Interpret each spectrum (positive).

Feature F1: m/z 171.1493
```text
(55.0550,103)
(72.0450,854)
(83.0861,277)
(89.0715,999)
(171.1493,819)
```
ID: C9H19N2O+; most likely C9H18N2O as [M+H]+. No structure assigned. It comes off at 3.4 min.
Candidates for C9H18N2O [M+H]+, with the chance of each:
  3-Cyclohexyl-1,1-dimethylurea, CN(C)C(=O)NC1CCCCC1: 28%
  something else: 72%
Peaks:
  171.1493 precursor
  89.0715 C3H9N2O+ (loss of C6H10)
  83.0861 C6H11+ (loss of C3H8N2O)
  72.0450 C3H6NO+ (loss of C6H13N)
  55.0550 C4H7+

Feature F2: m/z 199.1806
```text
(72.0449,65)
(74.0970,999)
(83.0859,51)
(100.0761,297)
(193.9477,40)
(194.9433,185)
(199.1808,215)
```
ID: C11H23N2O+; most likely C11H22N2O as [M+H]+. No structure assigned. Likely class: Organic carbonic acids and derivatives. It comes off at 3.5 min.
Candidates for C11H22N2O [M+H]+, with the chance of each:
  3-cyclohexyl-1,1-diethylurea, CCN(CC)C(=O)NC1CCCCC1: 20%
  something else: 80%
Peaks:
  199.1808 precursor
  100.0761 C5H10NO+ (loss of C6H13N)
  83.0859 C6H11+
  74.0970 C4H12N+
  72.0449 C3H6NO+

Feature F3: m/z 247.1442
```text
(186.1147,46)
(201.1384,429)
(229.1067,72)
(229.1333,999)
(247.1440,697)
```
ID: Composition C14H19N2O2+; not identified further. It comes off at 3.5 min.
Peaks:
  247.1440 precursor
  229.1333 C14H17N2O+ (loss of H2O)
  201.1384 C13H17N2+ (loss of CH2O2)

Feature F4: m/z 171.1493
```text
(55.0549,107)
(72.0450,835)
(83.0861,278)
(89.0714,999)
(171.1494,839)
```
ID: C9H19N2O+; most likely C9H18N2O as [M+H]+. No structure assigned. It comes off at 3.5 min.
Candidates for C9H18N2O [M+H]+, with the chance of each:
  3-Cyclohexyl-1,1-dimethylurea, CN(C)C(=O)NC1CCCCC1: 28%
  something else: 72%
Peaks:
  171.1494 precursor
  89.0714 C3H9N2O+ (loss of C6H10)
  83.0861 C6H11+ (loss of C3H8N2O)
  72.0450 C3H6NO+ (loss of C6H13N)
  55.0549 C4H7+

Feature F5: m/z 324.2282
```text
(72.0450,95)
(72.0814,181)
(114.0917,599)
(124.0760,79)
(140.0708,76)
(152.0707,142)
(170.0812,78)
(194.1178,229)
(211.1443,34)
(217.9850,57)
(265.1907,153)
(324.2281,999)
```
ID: C17H30N3O3+; most likely C17H29N3O3 as [M+H]+. No structure assigned. It comes off at 3.6 min.
Peaks:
  324.2281 precursor
  211.1443 C11H19N2O2+
  194.1178 C11H16NO2+
  170.0812 C8H12NO3+
  152.0707 C8H10NO2+
  140.0708 C7H10NO2+
  124.0760 C7H10NO+
  114.0917 C6H12NO+
  72.0814 C4H10N+
  72.0450 C3H6NO+

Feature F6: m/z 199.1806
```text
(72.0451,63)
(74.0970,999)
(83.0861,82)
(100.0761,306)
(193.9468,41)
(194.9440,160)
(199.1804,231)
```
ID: C11H23N2O+; most likely C11H22N2O as [M+H]+. No structure assigned. It comes off at 3.6 min.
Candidates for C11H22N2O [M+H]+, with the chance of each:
  3-cyclohexyl-1,1-diethylurea, CCN(CC)C(=O)NC1CCCCC1: 20%
  something else: 80%
Peaks:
  199.1804 precursor
  100.0761 C5H10NO+ (loss of C6H13N)
  83.0861 C6H11+
  74.0970 C4H12N+
  72.0451 C3H6NO+

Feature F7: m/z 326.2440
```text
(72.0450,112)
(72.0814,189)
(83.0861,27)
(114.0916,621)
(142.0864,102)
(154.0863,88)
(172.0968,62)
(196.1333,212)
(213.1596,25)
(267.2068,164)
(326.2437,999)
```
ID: C17H32N3O3+; most likely C17H31N3O3 as [M+H]+. No structure assigned. It comes off at 3.6 min.
Peaks:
  326.2437 precursor
  267.2068 C15H27N2O2+ (loss of C2H5NO)
  213.1596 C11H21N2O2+
  196.1333 C11H18NO2+
  172.0968 C8H14NO3+
  154.0863 C8H12NO2+
  142.0864 C7H12NO2+
  114.0916 C6H12NO+
  83.0861 C6H11+
  72.0814 C4H10N+
  72.0450 C3H6NO+

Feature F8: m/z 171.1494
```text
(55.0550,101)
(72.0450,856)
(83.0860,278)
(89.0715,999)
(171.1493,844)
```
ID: C9H19N2O+; most likely C9H18N2O as [M+H]+. No structure assigned. It comes off at 3.6 min.
Candidates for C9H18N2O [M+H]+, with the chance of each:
  3-Cyclohexyl-1,1-dimethylurea, CN(C)C(=O)NC1CCCCC1: 28%
  something else: 72%
Peaks:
  171.1493 precursor
  89.0715 C3H9N2O+ (loss of C6H10)
  83.0860 C6H11+ (loss of C3H8N2O)
  72.0450 C3H6NO+ (loss of C6H13N)
  55.0550 C4H7+

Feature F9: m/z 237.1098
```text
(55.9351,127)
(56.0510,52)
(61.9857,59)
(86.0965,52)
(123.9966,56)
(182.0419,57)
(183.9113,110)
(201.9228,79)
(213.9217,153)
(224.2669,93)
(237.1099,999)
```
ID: Unknown. It comes off at 3.7 min.

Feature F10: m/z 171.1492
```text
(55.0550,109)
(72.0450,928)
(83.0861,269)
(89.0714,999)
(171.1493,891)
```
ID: C9H19N2O+; most likely C9H18N2O as [M+H]+. No structure assigned. It comes off at 3.7 min.
Candidates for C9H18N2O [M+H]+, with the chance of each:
  3-Cyclohexyl-1,1-dimethylurea, CN(C)C(=O)NC1CCCCC1: 28%
  something else: 72%
Peaks:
  171.1493 precursor
  89.0714 C3H9N2O+ (loss of C6H10)
  83.0861 C6H11+ (loss of C3H8N2O)
  72.0450 C3H6NO+ (loss of C6H13N)
  55.0550 C4H7+

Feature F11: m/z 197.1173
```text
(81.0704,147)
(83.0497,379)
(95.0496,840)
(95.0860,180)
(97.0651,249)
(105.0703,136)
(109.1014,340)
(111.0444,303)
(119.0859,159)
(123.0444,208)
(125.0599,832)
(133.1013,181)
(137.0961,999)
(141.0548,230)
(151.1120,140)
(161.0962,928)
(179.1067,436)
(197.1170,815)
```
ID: Composition C11H17O3+; not identified further. It comes off at 3.7 min.
Peaks:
  197.1170 precursor
  179.1067 C11H15O2+ (loss of H2O)
  161.0962 C11H13O+ (loss of 2 H2O)
  151.1120 C10H15O+ (loss of CH2O2)
  141.0548 C7H9O3+ (loss of C4H8)
  137.0961 C9H13O+ (loss of C2H4O2)
  133.1013 C10H13+ (loss of CH2O2 + H2O)
  125.0599 C7H9O2+ (loss of C4H8O)
  123.0444 C7H7O2+ (loss of C4H10O)
  119.0859 C9H11+ (loss of C2H6O3)
  111.0444 C6H7O2+ (loss of C5H10O)
  109.1014 C8H13+ (loss of C3H4O3)
  105.0703 C8H9+ (loss of C3H8O3)
  97.0651 C6H9O+
  95.0860 C7H11+
  95.0496 C6H7O+
  83.0497 C5H7O+
  81.0704 C6H9+

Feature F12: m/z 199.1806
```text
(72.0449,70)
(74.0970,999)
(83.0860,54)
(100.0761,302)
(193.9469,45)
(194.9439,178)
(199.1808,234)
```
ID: C11H23N2O+; most likely C11H22N2O as [M+H]+. No structure assigned. It comes off at 3.8 min.
Candidates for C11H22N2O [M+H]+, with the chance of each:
  3-cyclohexyl-1,1-diethylurea, CCN(CC)C(=O)NC1CCCCC1: 20%
  something else: 80%
Peaks:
  199.1808 precursor
  100.0761 C5H10NO+ (loss of C6H13N)
  83.0860 C6H11+
  74.0970 C4H12N+
  72.0449 C3H6NO+

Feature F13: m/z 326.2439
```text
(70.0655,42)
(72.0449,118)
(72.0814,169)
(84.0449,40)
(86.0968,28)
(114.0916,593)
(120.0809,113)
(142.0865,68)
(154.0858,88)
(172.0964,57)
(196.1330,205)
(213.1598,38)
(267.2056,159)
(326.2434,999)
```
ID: C17H32N3O3+; most likely C17H31N3O3 as [M+H]+. No structure assigned. It comes off at 3.8 min.
Peaks:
  326.2434 precursor
  213.1598 C11H21N2O2+
  196.1330 C11H18NO2+
  172.0964 C8H14NO3+
  154.0858 C8H12NO2+
  142.0865 C7H12NO2+
  120.0809 C8H10N+
  114.0916 C6H12NO+
  86.0968 C5H12N+
  84.0449 C4H6NO+
  72.0814 C4H10N+
  72.0449 C3H6NO+
  70.0655 C4H8N+

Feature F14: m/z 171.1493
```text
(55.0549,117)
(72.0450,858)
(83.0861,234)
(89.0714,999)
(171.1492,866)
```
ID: C9H19N2O+; most likely C9H18N2O as [M+H]+. No structure assigned. It comes off at 3.8 min.
Candidates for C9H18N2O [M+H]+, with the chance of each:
  3-Cyclohexyl-1,1-dimethylurea, CN(C)C(=O)NC1CCCCC1: 28%
  something else: 72%
Peaks:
  171.1492 precursor
  89.0714 C3H9N2O+ (loss of C6H10)
  83.0861 C6H11+ (loss of C3H8N2O)
  72.0450 C3H6NO+ (loss of C6H13N)
  55.0549 C4H7+

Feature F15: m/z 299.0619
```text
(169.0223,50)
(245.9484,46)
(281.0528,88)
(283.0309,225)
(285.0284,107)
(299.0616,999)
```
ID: Unassigned. It comes off at 3.9 min.

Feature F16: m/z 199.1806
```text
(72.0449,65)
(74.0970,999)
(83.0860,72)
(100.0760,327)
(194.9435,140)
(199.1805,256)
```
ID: C11H23N2O+; most likely C11H22N2O as [M+H]+. No structure assigned. It comes off at 3.9 min.
Candidates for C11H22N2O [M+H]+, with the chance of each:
  3-cyclohexyl-1,1-diethylurea, CCN(CC)C(=O)NC1CCCCC1: 20%
  something else: 80%
Peaks:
  199.1805 precursor
  100.0760 C5H10NO+ (loss of C6H13N)
  83.0860 C6H11+
  74.0970 C4H12N+
  72.0449 C3H6NO+

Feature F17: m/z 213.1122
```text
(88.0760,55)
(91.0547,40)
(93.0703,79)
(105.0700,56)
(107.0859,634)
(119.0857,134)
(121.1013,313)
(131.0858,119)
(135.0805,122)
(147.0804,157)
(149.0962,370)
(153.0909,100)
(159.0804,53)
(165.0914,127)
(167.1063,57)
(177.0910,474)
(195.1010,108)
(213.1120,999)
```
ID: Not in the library, but it fragments like Alyxialactone (CC1C(O)CC2C(CO)C(=O)OCC12) offset by +12.0000 = +C. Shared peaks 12, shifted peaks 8. Formula C11H16O4, [M+H]+. The link is tentative. It comes off at 3.9 min.
Peaks:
  213.1120 precursor
  177.0910 C11H13O2+ (loss of 2 H2O)
  165.0914 C10H13O2+ (loss of CH4O2)
  159.0804 C11H11O+ (loss of 3 H2O)
  153.0909 C9H13O2+ (loss of C2H4O2)
  149.0962 C10H13O+ (loss of CH2O2 + H2O)
  147.0804 C10H11O+ (loss of CH6O3)
  135.0805 C9H11O+ (loss of C2H6O3)
  131.0858 C10H11+ (loss of CH6O4)
  121.1013 C9H13+ (loss of C2H4O4)
  119.0857 C9H11+ (loss of C2H6O4)
  107.0859 C8H11+
  105.0700 C8H9+
  93.0703 C7H9+
  91.0547 C7H7+

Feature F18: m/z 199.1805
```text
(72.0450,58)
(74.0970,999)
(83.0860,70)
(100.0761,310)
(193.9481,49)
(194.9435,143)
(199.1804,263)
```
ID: C11H23N2O+; most likely C11H22N2O as [M+H]+. No structure assigned. It comes off at 4.0 min.
Candidates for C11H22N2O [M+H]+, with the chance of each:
  3-cyclohexyl-1,1-diethylurea, CCN(CC)C(=O)NC1CCCCC1: 20%
  something else: 80%
Peaks:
  199.1804 precursor
  100.0761 C5H10NO+ (loss of C6H13N)
  83.0860 C6H11+
  74.0970 C4H12N+
  72.0450 C3H6NO+

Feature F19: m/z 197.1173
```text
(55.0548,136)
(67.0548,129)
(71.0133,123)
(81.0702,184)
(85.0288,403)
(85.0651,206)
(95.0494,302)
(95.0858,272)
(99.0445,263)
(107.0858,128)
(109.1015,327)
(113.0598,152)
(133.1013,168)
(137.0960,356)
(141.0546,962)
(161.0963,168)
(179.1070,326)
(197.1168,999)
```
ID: Composition C11H17O3+; not identified further. It comes off at 4.0 min.
Peaks:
  197.1168 precursor
  179.1070 C11H15O2+ (loss of H2O)
  161.0963 C11H13O+ (loss of 2 H2O)
  141.0546 C7H9O3+ (loss of C4H8)
  137.0960 C9H13O+ (loss of C2H4O2)
  133.1013 C10H13+ (loss of CH2O2 + H2O)
  113.0598 C6H9O2+ (loss of C5H8O)
  109.1015 C8H13+ (loss of C3H4O3)
  107.0858 C8H11+ (loss of C3H6O3)
  99.0445 C5H7O2+ (loss of C6H10O)
  95.0858 C7H11+
  95.0494 C6H7O+
  85.0651 C5H9O+
  85.0288 C4H5O2+
  81.0702 C6H9+
  71.0133 C3H3O2+
  67.0548 C5H7+
  55.0548 C4H7+

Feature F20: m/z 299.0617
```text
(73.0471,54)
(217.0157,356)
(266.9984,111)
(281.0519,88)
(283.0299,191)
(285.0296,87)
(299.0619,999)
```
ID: Unknown. It comes off at 4.0 min.

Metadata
Organism or sample type: Synechococcus sp. PCC 7502
Mass spectrometer: Q Exactive HF
Setting: shaking flask culture
Extract: solid phase extraction
Material: culture supernatant
Dataset: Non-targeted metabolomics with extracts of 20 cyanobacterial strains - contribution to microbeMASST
Tags: Cyanobacteria, Non-targeted metabolomics
Accession: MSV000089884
